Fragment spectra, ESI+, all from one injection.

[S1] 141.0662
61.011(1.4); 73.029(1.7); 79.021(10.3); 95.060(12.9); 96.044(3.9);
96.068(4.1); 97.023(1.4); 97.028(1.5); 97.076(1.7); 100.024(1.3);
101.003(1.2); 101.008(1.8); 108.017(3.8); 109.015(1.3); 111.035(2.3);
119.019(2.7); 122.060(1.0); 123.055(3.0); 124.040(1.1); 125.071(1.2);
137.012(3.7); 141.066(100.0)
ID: The ion is C6H9N2O2+. Confidence 0.98. It comes off at 0.3 min.
Peaks: 73.029 C3H5O2+ loss of C3H4N2; 95.060 C5H7N2+ loss of CH2O2; 96.044 C5H6NO+ loss of CH3NO; 97.028 C5H5O2+ loss of CH4N2; 97.076 C5H9N2+ loss of CO2; 109.015 C5H3NO2+•; 123.055 C6H7N2O+ loss of H2O; 124.040 C6H6NO2+ loss of NH3; 141.066 C6H9N2O2+ precursor

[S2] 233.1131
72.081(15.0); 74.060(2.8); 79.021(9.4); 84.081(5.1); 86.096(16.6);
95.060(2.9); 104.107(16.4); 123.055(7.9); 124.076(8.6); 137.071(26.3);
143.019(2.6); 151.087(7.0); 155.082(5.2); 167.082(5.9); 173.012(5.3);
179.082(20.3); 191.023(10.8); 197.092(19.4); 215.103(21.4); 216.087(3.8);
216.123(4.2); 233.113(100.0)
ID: Likely formula C9H16N2O5 ([M+H]+, ion C9H17N2O5+). Confidence 0.74. It comes off at 0.3 min.
Peaks: 72.081 C4H10N+; 74.060 C3H8NO+; 84.081 C5H10N+; 86.096 C5H12N+; 95.060 C5H7N2+; 104.107 C5H14NO+; 123.055 C6H7N2O+; 124.076 C7H10NO+; 137.071 C7H9N2O+ loss of C2H8O4; 151.087 C8H11N2O+ loss of CH6O4; 155.082 C7H11N2O2+ loss of C2H6O3; 167.082 C8H11N2O2+ loss of CH6O3; 179.082 C9H11N2O2+ loss of 3 H2O; 197.092 C9H13N2O3+ loss of 2 H2O; 215.103 C9H15N2O4+ loss of H2O; 216.087 C9H14NO5+ loss of NH3; 233.113 C9H17N2O5+ precursor

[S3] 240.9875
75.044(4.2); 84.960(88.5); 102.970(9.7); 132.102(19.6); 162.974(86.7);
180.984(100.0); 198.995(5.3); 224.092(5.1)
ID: Unknown. It comes off at 0.3 min.

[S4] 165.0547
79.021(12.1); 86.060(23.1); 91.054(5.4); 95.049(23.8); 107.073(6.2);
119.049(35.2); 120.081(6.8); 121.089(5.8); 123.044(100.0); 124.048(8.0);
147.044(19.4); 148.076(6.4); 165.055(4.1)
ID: The ion is C9H9O3+. Confidence 1.00. It comes off at 0.4 min.
Peaks: 91.054 C7H7+ loss of C2H2O3; 95.049 C6H7O+ loss of C3H2O2; 119.049 C8H7O+ loss of CH2O2; 123.044 C7H7O2+ loss of C2H2O; 147.044 C9H7O2+ loss of H2O; 165.055 C9H9O3+ precursor

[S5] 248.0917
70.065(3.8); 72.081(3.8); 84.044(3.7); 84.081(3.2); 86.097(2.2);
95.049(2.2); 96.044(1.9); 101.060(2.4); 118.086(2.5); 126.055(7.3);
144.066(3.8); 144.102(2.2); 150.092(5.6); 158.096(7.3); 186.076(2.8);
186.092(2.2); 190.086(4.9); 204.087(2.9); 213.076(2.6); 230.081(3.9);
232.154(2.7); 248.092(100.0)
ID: Ion formula probably C13H14NO4+. Confidence 0.75. It comes off at 0.4 min.
Peaks: 70.065 C4H8N+; 84.044 C4H6NO+; 84.081 C5H10N+; 95.049 C6H7O+; 96.044 C5H6NO+; 101.060 C5H9O2+; 126.055 C6H8NO2+; 144.066 C6H10NO3+; 150.092 C9H12NO+ loss of C4H2O3; 158.096 C11H12N+ loss of C2H2O4; 186.092 C12H12NO+ loss of CH2O3; 190.086 C11H12NO2+ loss of C2H2O2; 230.081 C13H12NO3+ loss of H2O; 248.092 C13H14NO4+ precursor

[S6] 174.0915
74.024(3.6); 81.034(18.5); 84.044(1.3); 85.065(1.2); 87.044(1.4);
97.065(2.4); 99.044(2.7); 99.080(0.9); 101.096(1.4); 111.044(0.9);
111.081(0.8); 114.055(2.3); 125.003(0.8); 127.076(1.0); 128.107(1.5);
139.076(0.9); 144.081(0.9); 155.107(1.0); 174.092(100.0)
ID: The ion is C11H12NO+. Confidence 0.91. It comes off at 0.6 min.
Peaks: 81.034 C5H5O+ loss of C6H7N; 84.044 C4H6NO+ loss of C7H6; 85.065 C5H9O+ loss of C6H3N; 97.065 C6H9O+ loss of C5H3N; 144.081 C10H10N+ loss of CH2O; 174.092 C11H12NO+ precursor

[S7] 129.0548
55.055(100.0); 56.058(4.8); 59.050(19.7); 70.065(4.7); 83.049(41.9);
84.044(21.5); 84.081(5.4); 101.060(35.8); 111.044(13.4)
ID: The ion is C6H9O3+. Possibly formed in the source. Confidence 1.00. It comes off at 0.8 min.
Peaks: 55.055 C4H7+ loss of C2H2O3; 59.050 C3H7O+ loss of C3H2O2; 83.049 C5H7O+ loss of CH2O2; 101.060 C5H9O2+ loss of CO; 111.044 C6H7O2+ loss of H2O

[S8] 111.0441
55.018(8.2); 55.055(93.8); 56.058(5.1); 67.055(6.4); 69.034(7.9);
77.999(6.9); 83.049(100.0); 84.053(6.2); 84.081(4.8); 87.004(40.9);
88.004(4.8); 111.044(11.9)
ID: The ion is C6H7O2+. Possibly formed in the source. Confidence 0.96. It comes off at 0.8 min.
Peaks: 55.018 C3H3O+ loss of C3H4O; 55.055 C4H7+ loss of C2O2; 67.055 C5H7+ loss of CO2; 69.034 C4H5O+ loss of C2H2O; 83.049 C5H7O+ loss of CO; 111.044 C6H7O2+ precursor

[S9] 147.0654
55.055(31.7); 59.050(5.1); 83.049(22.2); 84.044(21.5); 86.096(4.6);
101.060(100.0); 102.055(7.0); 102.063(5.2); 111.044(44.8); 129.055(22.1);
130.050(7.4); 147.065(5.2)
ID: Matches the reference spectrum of adipic acid. Formula C6H10O4, ion [M+H]+, structure O=C(O)CCCCC(=O)O. (Fatty Acyls). It comes off at 0.9 min.
Peaks: 55.055 C4H7+ loss of C2H4O4; 59.050 C3H7O+ loss of C3H4O3; 83.049 C5H7O+ loss of CH2O2 + H2O; 101.060 C5H9O2+ loss of CH2O2; 111.044 C6H7O2+ loss of 2 H2O; 129.055 C6H9O3+ loss of H2O; 147.065 C6H11O4+ precursor

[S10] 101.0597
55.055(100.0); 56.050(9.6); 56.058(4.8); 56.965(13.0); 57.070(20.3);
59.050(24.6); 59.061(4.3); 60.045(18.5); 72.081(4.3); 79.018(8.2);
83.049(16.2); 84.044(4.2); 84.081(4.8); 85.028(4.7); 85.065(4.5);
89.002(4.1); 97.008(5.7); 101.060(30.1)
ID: The ion is C5H9O2+. Class: Lactones. Possibly formed in the source. Confidence 1.00. It comes off at 0.9 min.
Peaks: 55.055 C4H7+ loss of CH2O2; 57.070 C4H9+ loss of CO2; 59.050 C3H7O+ loss of C2H2O; 83.049 C5H7O+ loss of H2O; 85.028 C4H5O2+ loss of CH4; 101.060 C5H9O2+ precursor

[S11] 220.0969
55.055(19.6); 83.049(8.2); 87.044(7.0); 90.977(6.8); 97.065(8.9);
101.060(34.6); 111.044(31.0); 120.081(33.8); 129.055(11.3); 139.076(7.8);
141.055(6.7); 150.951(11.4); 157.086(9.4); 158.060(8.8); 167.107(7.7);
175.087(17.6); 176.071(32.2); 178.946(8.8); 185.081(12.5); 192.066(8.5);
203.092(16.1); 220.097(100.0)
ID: The ion is C12H14NO3+. Confidence 0.99. It comes off at 1.0 min.
Peaks: 55.055 C4H7+; 83.049 C5H7O+; 87.044 C4H7O2+; 97.065 C6H9O+; 101.060 C5H9O2+; 111.044 C6H7O2+; 120.081 C8H10N+; 129.055 C6H9O3+ loss of C6H5N; 139.076 C8H11O2+ loss of C4H3NO; 141.055 C7H9O3+ loss of C5H5N; 158.060 C10H8NO+ loss of C2H6O2; 176.071 C10H10NO2+ loss of C2H4O; 192.066 C10H10NO3+ loss of C2H4; 220.097 C12H14NO3+ precursor

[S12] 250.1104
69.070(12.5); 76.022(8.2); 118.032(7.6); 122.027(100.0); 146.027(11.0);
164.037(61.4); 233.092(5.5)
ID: Likely formula C10H19NO4S ([M+H]+, ion C10H20NO4S+). Confidence 0.96. It comes off at 1.9 min.
Possible structures for C10H19NO4S [M+H]+ (probability): N-acetylfelinine*, CC(=O)NC(CSC(C)(C)CCO)C(=O)O: 17%; CC(=O)NC(CSCCC(C)(C)O)C(=O)O: 4%; something else: 79%
Peaks: 69.070 C5H9+; 76.022 C2H6NS+; 118.032 C4H8NOS+; 122.027 C3H8NO2S+; 146.027 C5H8NO2S+; 164.037 C5H10NO3S+ loss of C5H10O

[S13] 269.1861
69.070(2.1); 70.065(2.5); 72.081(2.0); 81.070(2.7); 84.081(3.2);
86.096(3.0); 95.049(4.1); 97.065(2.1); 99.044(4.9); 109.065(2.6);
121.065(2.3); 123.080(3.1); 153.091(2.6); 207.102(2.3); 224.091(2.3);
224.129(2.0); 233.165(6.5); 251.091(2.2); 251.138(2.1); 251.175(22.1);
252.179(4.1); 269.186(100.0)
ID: Ion formula probably C14H25N2O3+. Confidence 0.61. It comes off at 2.4 min.
Peaks: 69.070 C5H9+; 70.065 C4H8N+; 72.081 C4H10N+; 81.070 C6H9+; 84.081 C5H10N+; 86.096 C5H12N+; 95.049 C6H7O+; 97.065 C6H9O+; 99.044 C5H7O2+; 109.065 C7H9O+; 121.065 C8H9O+; 123.080 C8H11O+; 153.091 C9H13O2+; 224.129 C12H18NO3+ loss of C2H7N; 233.165 C14H21N2O+ loss of 2 H2O; 251.175 C14H23N2O2+ loss of H2O; 269.186 C14H25N2O3+ precursor

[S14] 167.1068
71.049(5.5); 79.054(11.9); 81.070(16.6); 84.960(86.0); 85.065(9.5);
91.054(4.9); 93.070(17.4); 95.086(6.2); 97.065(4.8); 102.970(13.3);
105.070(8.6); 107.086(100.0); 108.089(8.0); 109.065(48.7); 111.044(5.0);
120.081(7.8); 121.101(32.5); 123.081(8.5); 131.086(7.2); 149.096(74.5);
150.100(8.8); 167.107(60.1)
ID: The ion is C10H15O2+. Confidence 1.00. It comes off at 2.7 min.
Peaks: 71.049 C4H7O+ loss of C6H8O; 79.054 C6H7+ loss of C4H8O2; 81.070 C6H9+ loss of C4H6O2; 85.065 C5H9O+ loss of C5H6O; 91.054 C7H7+ loss of C3H8O2; 93.070 C7H9+ loss of C3H6O2; 95.086 C7H11+ loss of C3H4O2; 97.065 C6H9O+ loss of C4H6O; 105.070 C8H9+ loss of C2H6O2; 107.086 C8H11+ loss of C2H4O2; 109.065 C7H9O+ loss of C3H6O; 111.044 C6H7O2+ loss of C4H8; 121.101 C9H13+ loss of CH2O2; 123.081 C8H11O+ loss of C2H4O; 131.086 C10H11+ loss of 2 H2O; 149.096 C10H13O+ loss of H2O; 167.107 C10H15O2+ precursor

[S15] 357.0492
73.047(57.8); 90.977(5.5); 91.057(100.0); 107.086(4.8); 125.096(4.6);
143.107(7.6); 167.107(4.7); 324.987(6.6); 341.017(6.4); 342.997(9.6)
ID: Not annotated. It comes off at 4.1 min.

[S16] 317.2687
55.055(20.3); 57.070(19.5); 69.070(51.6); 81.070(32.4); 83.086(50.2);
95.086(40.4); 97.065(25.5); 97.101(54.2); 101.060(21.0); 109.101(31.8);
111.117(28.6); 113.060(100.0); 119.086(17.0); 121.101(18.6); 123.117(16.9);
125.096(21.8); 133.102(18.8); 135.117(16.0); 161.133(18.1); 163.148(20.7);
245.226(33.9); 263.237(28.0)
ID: Likely formula C18H36O4 ([M+H]+, ion C18H37O4+). Class: Fatty Acyls. Confidence 0.96. It comes off at 4.6 min.
Peaks: 55.055 C4H7+; 57.070 C4H9+; 69.070 C5H9+; 81.070 C6H9+; 83.086 C6H11+; 95.086 C7H11+; 97.065 C6H9O+; 97.101 C7H13+; 101.060 C5H9O2+; 109.101 C8H13+; 111.117 C8H15+; 113.060 C6H9O2+; 119.086 C9H11+; 121.101 C9H13+; 123.117 C9H15+; 125.096 C8H13O+; 133.102 C10H13+; 135.117 C10H15+; 161.133 C12H17+; 163.148 C12H19+; 245.226 C18H29+ loss of H8O4; 263.237 C18H31O+ loss of 3 H2O

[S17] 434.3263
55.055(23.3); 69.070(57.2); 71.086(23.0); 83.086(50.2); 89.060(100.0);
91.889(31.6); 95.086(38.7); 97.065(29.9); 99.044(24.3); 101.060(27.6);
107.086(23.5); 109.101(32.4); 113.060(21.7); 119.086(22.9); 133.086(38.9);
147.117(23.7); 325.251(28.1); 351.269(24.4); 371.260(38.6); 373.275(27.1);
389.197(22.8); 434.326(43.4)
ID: The ion is C26H44NO4+. Confidence 0.90. It comes off at 4.7 min.
Peaks: 55.055 C4H7+; 69.070 C5H9+; 71.086 C5H11+; 83.086 C6H11+; 95.086 C7H11+; 97.065 C6H9O+; 99.044 C5H7O2+; 101.060 C5H9O2+; 107.086 C8H11+; 109.101 C8H13+; 113.060 C6H9O2+; 119.086 C9H11+; 147.117 C11H15+; 351.269 C25H35O+ loss of CH9NO3; 371.260 C24H35O3+ loss of C2H9NO; 373.275 C24H37O3+ loss of C2H7NO; 434.326 C26H44NO4+ precursor

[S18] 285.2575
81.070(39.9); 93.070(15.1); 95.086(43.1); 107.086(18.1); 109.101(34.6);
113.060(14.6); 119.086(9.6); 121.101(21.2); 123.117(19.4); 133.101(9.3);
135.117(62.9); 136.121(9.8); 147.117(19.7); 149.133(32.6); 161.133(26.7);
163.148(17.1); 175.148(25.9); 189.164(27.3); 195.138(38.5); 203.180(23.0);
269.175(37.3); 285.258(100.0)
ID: The ion is C21H33+. Confidence 0.96. It comes off at 4.9 min.
Possible structures (probability): pregnanediol, CC(O)C1CCC2C3CCC4CC(O)CCC4(C)C3CCC12C as [M+H-2H2O]+: 13%; CC=C1CCC2C3CCC4CC(O)CCC4(C)C3CCC12C as [M+H-H2O]+: 3%; something else: 84%
Peaks: 81.070 C6H9+; 93.070 C7H9+; 95.086 C7H11+; 107.086 C8H11+; 109.101 C8H13+; 119.086 C9H11+; 121.101 C9H13+; 123.117 C9H15+; 133.101 C10H13+; 135.117 C10H15+; 147.117 C11H15+; 149.133 C11H17+; 161.133 C12H17+; 163.148 C12H19+; 175.148 C13H19+; 189.164 C14H21+ loss of C7H12; 203.180 C15H23+ loss of C6H10; 285.258 C21H33+ precursor

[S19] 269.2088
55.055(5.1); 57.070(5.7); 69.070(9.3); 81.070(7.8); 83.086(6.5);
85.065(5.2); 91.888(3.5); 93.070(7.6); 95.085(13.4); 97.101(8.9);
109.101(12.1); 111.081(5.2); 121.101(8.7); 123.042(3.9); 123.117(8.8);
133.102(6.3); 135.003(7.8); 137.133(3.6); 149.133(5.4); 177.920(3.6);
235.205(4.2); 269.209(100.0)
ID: Likely formula C14H30O3 ([M+Na]+, ion C14H30NaO3+). Class: Organooxygen compounds. Another ion of the same compound would help confirm this. Confidence 0.92. It comes off at 5.4 min.
Peaks: 55.055 C4H7+; 57.070 C4H9+; 69.070 C5H9+; 81.070 C6H9+; 83.086 C6H11+; 85.065 C5H9O+; 93.070 C7H9+; 95.085 C7H11+; 97.101 C7H13+; 109.101 C8H13+; 111.081 C7H11O+; 121.101 C9H13+; 123.117 C9H15+; 137.133 C10H17+; 149.133 C11H17+; 269.209 C14H30NaO3+ precursor

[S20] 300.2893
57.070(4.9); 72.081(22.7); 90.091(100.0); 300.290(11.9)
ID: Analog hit: a known compound | CCCCCCCCCCCCCC(=O)NC(CCC)C(=O)O | [M+H]+ | delta -27.9949 | -CO. Formula C18H37NO2, [M+H]+. Treat the relationship as a lead only. It comes off at 5.9 min.
Peaks: 57.070 C4H9+; 72.081 C4H10N+; 90.091 C4H12NO+; 300.290 C18H38NO2+ precursor

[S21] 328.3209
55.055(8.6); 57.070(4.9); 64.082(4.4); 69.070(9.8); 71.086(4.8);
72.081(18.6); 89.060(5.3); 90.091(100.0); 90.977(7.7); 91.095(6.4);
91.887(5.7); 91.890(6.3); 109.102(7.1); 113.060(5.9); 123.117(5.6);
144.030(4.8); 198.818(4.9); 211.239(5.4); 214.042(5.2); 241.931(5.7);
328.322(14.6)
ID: Likely formula C20H41NO2 ([M+H]+, ion C20H42NO2+). Confidence 0.95. It comes off at 6.5 min.
Peaks: 55.055 C4H7+; 57.070 C4H9+; 69.070 C5H9+; 71.086 C5H11+; 72.081 C4H10N+; 90.091 C4H12NO+; 109.102 C8H13+; 113.060 C6H9O2+; 123.117 C9H15+; 328.322 C20H42NO2+ precursor
